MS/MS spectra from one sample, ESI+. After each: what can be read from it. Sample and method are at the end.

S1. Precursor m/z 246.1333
high (> 33 %): 114.0548 [C5H8NO2+] | mid (8–33 %): 72.0443 [C3H6NO+] / 205.1309 | low (≤ 8 %): 178.1200
Annotation?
Likely formula C11H19NO5 ([M+H]+, ion C11H20NO5+). Eluted at 212 s.

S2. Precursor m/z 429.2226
high (> 33 %): 86.0963 [C5H12N+] / 212.0914 [C10H14NO4+] / 219.0762 [C11H11N2O3+] / 237.0866 [C11H13N2O4+] / 270.1342 [C13H20NO5+] / 282.1696 [C15H24NO4+] / 387.2114 [C18H31N2O7+] / 411.1064 / 411.2120 [C20H31N2O7+] / 429.2236 [C20H33N2O8+ precursor] | mid (8–33 %): 81.0698 [C6H9+] / 128.1068 [C7H14NO+] / 130.0650 [C9H8N+] / 137.0595 [C8H9O2+] / 154.0858 [C8H12NO2+] / 156.1017 [C8H14NO2+] / 166.0860 [C9H12NO2+] / 184.0966 [C9H14NO3+] / 214.1069 [C10H16NO4+] / 216.1226 [C10H18NO4+] / 255.1125 / 299.1595 [C14H23N2O5+] / 325.1755 [C16H25N2O5+] / 343.1855 [C16H27N2O6+] / 351.1910 [C18H27N2O5+] / 365.2062 [C19H29N2O5+] / 367.1861 [C18H27N2O6+] / 369.2015 [C18H29N2O6+]
Which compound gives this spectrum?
Best ion formula, uncertain: C20H33N2O8+. Eluted at 221 s.

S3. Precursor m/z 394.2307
high (> 33 %): 86.0963 [C5H12N+] / 196.0942 [C8H15NNaO3+] / 291.1674 [C14H24N2NaO3+] / 309.1779 [C14H26N2NaO4+] | mid (8–33 %): 100.1119 [C6H14N+] / 163.0727 [C8H12NaO2+] / 182.0785 [C7H13NNaO3+] / 252.0686 / 292.1705 / 394.2299 [C18H33N3NaO5+ precursor] | low (≤ 8 %): 116.0705 / 120.0807 / 125.0595 / 126.0524 [C4H9NNaO2+] / 128.1067 / 154.0836 / 161.0596 / 193.0950 [C8H14N2NaO2+] / 197.0973 / 206.0632 / 225.1090 [C10H18NaO4+] / 247.1775 [C13H24N2NaO+] / 269.1857 [C14H25N2O3+] / 305.1832 / 310.1809
What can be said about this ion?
Likely formula C18H33N3O5 ([M+Na]+, ion C18H33N3NaO5+). Class: Carboxylic acids and derivatives. Eluted at 223 s.

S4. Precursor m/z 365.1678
high (> 33 %): 365.1659 [C16H26N2NaO6+ precursor] | mid (8–33 %): 154.0472 [C5H9NNaO3+] / 268.1153 [C11H19NNaO5+] | low (≤ 8 %): 86.0610 / 120.0806 [C8H10N+] / 144.0806 [C10H10N+] / 163.0730 / 234.1097 [C11H17NNaO3+] / 269.1188 / 306.1306 [C14H21NNaO5+] / 337.1723 [C15H26N2NaO5+] / 347.1813 / 347.2200
Best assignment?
Likely formula C16H26N2O6 ([M+Na]+, ion C16H26N2NaO6+). Eluted at 223 s.

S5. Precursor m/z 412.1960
high (> 33 %): 119.0490 [C8H7O+] / 161.0595 [C10H9O2+] | mid (8–33 %): 79.0542 [C6H7+] / 91.0541 [C7H7+] / 93.0698 [C7H9+] / 95.0490 [C6H7O+] / 95.0854 [C7H11+] / 97.0648 [C6H9O+] / 105.0698 [C8H9+] / 107.0490 [C7H7O+] / 115.0753 [C6H11O2+] / 123.0803 [C8H11O+] / 133.0647 [C9H9O+] / 137.0596 [C8H9O2+] / 179.0701 [C10H11O3+] / 181.0857 [C10H13O3+] / 237.1234 | low (≤ 8 %): 69.0699 [C5H9+] / 83.0490 [C5H7O+] / 85.0284 [C4H5O2+] / 86.0963 / 97.0283 [C5H5O2+] / 117.0697 [C9H9+] / 135.0804 [C9H11O+] / 145.0647 [C10H9O+] / 151.0752 [C9H11O2+] / 162.0629 / 163.0751 [C10H11O2+]
Identity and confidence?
Likely formula C20H26O8 ([M+NH4]+, ion C20H30NO8+). Eluted at 226 s.
Structure candidates for C20H26O8 [M+NH4]+, most likely first: 0.22 CC(=O)CC1CCC(=O)C=CC(=O)OC(CC(C)=O)CCC(O)C=CC(=O)O1; 0.78 something else

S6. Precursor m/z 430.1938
high (> 33 %): 329.1465 [C16H22N2NaO4+] / 430.1952 [C20H29N3NaO6+ precursor] | mid (8–33 %): 70.0644 [C4H8N+] / 86.0963 [C5H12N+] / 95.0490 [C6H7O+] / 116.0704 [C5H10NO2+] / 172.0753 [C11H10NO+] / 182.0786 [C7H13NNaO3+] / 188.0682 [C9H11NNaO2+] / 214.1069 [C10H16NO4+] / 216.1227 [C10H18NO4+] / 217.0973 [C12H13N2O2+] / 283.1414 [C15H20N2NaO2+] / 287.1021 [C15H15N2O4+] / 368.1934 [C19H27N3NaO3+] | low (≤ 8 %): 121.0646 [C8H9O+] / 123.1166 [C9H15+] / 141.1017 [C7H13N2O+] / 159.0651 [C7H11O4+] / 170.1168 [C9H16NO2+] / 189.1022 [C11H13N2O+] / 237.0867 [C11H13N2O4+] / 245.0926 [C13H13N2O3+] / 311.1361 [C16H20N2NaO3+] / 315.0970 / 330.1495 / 412.1852 / 412.2837
What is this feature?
Likely formula C20H29N3O6 ([M+Na]+, ion C20H29N3NaO6+). This ion alone may not settle the call. Eluted at 227 s.

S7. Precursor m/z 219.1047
high (> 33 %): 85.0105 [C4H5S+] / 121.1010 [C9H13+] / 131.0160 [C5H7O2S+] / 155.0886 [C9H15S+] / 201.0941 [C10H17O2S+] / 219.1042 [C10H19O3S+ precursor] | mid (8–33 %): 71.0855 [C5H11+] / 79.0541 [C6H7+] / 81.0698 [C6H9+] / 87.0262 [C4H7S+] / 93.0698 [C7H9+] / 95.0854 [C7H11+] / 99.0262 [C5H7S+] / 113.0418 [C6H9S+] / 173.0974 / 173.1321 / 191.0699 | low (≤ 8 %): 55.0545 [C4H7+] / 67.0542 [C5H7+] / 69.0699 [C5H9+] / 105.0698 [C8H9+] / 123.1166 [C9H15+] / 131.0853 [C10H11+] / 133.0647 [C9H9O+] / 156.0920 / 159.1165 / 177.0900 / 179.0700
What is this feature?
Ion formula C10H19O3S+; adduct and structure open. Eluted at 230 s.

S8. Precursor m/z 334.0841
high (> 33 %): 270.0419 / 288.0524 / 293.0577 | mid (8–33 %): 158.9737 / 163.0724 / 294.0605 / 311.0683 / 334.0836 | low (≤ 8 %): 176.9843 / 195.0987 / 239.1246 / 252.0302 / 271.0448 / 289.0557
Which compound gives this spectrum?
Not annotated. Eluted at 236 s.

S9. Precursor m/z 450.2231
high (> 33 %): 120.0807 [C8H10N+] | mid (8–33 %): 86.0964 [C5H12N+] / 279.1700 [C15H23N2O3+] | low (≤ 8 %): 84.0443 [C4H6NO+] / 101.0597 [C5H9O2+] / 102.0549 [C4H8NO2+] / 121.0841 / 132.1017 / 144.0654 [C6H10NO3+] / 172.0602 [C7H10NO4+] / 257.1497 / 394.0711
Annotation?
Likely formula C22H31N3O7 ([M+H]+, ion C22H32N3O7+). Eluted at 243 s.

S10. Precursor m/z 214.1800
high (> 33 %): 81.0698 [C6H9+] / 95.0854 [C7H11+] / 161.1322 [C12H17+] / 172.0966 | mid (8–33 %): 67.0543 [C5H7+] / 69.0699 [C5H9+] / 83.0854 [C6H11+] / 85.0647 [C5H9O+] / 93.0698 [C7H9+] / 97.0647 [C6H9O+] / 109.1011 [C8H13+] / 119.0854 [C9H11+] / 133.1010 [C10H13+] / 135.1167 [C10H15+] / 137.1323 [C10H17+] / 179.1428 [C12H19O+] / 197.1533 [C12H21O2+] / 214.1799 [C12H24NO2+ precursor] | low (≤ 8 %): 55.0545 [C4H7+] / 57.0701 [C4H9+] / 71.0491 [C4H7O+] / 97.1011 [C7H13+] / 99.0803 [C6H11O+] / 100.1119 / 101.0596 [C5H9O2+] / 105.0698 [C8H9+] / 107.0854 [C8H11+] / 121.1010 [C9H13+]
Annotation?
Ion formula C12H24NO2+; adduct and structure open. Eluted at 270 s.

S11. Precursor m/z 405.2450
high (> 33 %): 177.0881 [C7H9N6+] / 207.0986 [C8H11N6O+] | mid (8–33 %): 253.1404 / 283.1509 / 297.1664 | low (≤ 8 %): 178.0922 / 208.1020 / 329.1925 [C13H25N6O4+]
What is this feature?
Ion formula C16H33N6O6+; adduct and structure open. Class: Organonitrogen compounds. Eluted at 285 s.

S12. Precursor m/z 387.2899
high (> 33 %): 93.0698 [C7H9+] / 107.0854 [C8H11+] / 121.1010 [C9H13+] / 149.1323 [C11H17+] | mid (8–33 %): 81.0698 [C6H9+] / 95.0854 [C7H11+] / 105.0699 [C8H9+] / 109.1011 [C8H13+] / 119.0854 [C9H11+] / 133.1010 [C10H13+] / 135.1166 [C10H15+] / 147.1166 [C11H15+] / 149.0959 [C10H13O+] / 155.1063 / 159.1165 [C12H15+] / 161.1323 [C12H17+] / 167.1064 [C10H15O2+] / 173.1320 [C13H17+] / 342.9947 / 369.2795 / 387.2934 [C25H39O3+ precursor] | low (≤ 8 %): 67.0543 [C5H7+] / 69.0698 [C5H9+] / 97.0647 [C6H9O+] / 123.1166 [C9H15+] / 145.1012 [C11H13+] / 150.1357 / 177.0885
Best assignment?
Level 3: related to the [M+H-H2O]+ ion of Lithocholic acid, CC(CCC(=O)O)C1CCC2C3CCC4CC(O)CCC4(C)C3CCC12C, with +CO (+27.9949 Da). That gives C25H39O3+. The formula is firmer than the structure. Eluted at 285 s.

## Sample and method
Species: Alternaria
Acquired on: Q Exactive
Study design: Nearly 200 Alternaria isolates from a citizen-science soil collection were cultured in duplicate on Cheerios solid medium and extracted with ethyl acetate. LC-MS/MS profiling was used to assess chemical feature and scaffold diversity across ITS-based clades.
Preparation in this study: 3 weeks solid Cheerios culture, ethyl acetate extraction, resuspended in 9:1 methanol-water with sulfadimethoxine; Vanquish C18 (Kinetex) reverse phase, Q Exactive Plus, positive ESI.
Extract: ethyl acetate
Material: fungal culture extract
Method: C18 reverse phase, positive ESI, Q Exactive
Time: 3 weeks
Study: Chemical and Genetic Fungal Diversity
